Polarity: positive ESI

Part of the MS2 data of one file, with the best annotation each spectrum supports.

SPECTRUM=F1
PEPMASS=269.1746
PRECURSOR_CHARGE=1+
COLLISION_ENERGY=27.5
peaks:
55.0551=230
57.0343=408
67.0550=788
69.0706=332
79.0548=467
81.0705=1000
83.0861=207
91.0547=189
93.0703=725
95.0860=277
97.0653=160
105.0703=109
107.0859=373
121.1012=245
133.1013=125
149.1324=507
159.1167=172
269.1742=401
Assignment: The ion is C15H25O4+.
Peaks: 55.0551 C4H7+; 57.0343 C3H5O+; 67.0550 C5H7+; 69.0706 C5H9+; 79.0548 C6H7+; 81.0705 C6H9+; 83.0861 C6H11+; 91.0547 C7H7+; 93.0703 C7H9+; 95.0860 C7H11+; 97.0653 C6H9O+; 105.0703 C8H9+; 107.0859 C8H11+; 121.1012 C9H13+; 133.1013 C10H13+; 149.1324 C11H17+; 159.1167 C12H15+; 269.1742 C15H25O4+ precursor

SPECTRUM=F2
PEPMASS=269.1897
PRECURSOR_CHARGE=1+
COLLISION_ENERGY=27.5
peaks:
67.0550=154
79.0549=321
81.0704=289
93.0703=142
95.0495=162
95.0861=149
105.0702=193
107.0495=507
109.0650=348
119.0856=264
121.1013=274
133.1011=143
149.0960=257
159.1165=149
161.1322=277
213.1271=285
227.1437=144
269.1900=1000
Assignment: The ion is C19H25O+.
Possible structures for C19H26O2 [M+H-H2O]+ (probability): 0.07 CC1CCC2(C)C=CCCC2C1(C)C=C(O)c1ccoc1; 0.07 CC1=CC(=O)CC2C1CCC(C)C2(C)CCc1ccoc1; 0.86 not listed
Peaks: 67.0550 C5H7+; 79.0549 C6H7+; 81.0704 C6H9+; 93.0703 C7H9+; 95.0495 C6H7O+; 95.0861 C7H11+; 105.0702 C8H9+; 107.0495 C7H7O+; 109.0650 C7H9O+; 119.0856 C9H11+; 121.1013 C9H13+; 133.1011 C10H13+; 149.0960 C10H13O+; 159.1165 C12H15+; 161.1322 C12H17+; 213.1271 C15H17O+; 227.1437 C16H19O+; 269.1900 C19H25O+ precursor

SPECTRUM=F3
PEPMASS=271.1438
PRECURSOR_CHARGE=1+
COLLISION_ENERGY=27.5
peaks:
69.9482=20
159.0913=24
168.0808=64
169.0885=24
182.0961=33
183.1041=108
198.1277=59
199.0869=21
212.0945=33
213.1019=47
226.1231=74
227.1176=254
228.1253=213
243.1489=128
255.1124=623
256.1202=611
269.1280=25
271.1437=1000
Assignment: Ion C16H19N2O2+, likely [M+H]+ of C16H18N2O2; structure open.
Peaks: 168.0808 C12H10N+; 182.0961 C13H12N+; 183.1041 C13H13N+•; 198.1277 C14H16N+; 213.1019 C13H13N2O+; 226.1231 C15H16NO+; 227.1176 C14H15N2O+; 228.1253 C14H16N2O+•; 243.1489 C15H19N2O+; 255.1124 C15H15N2O2+; 256.1202 C15H16N2O2+•; 271.1437 C16H19N2O2+ precursor
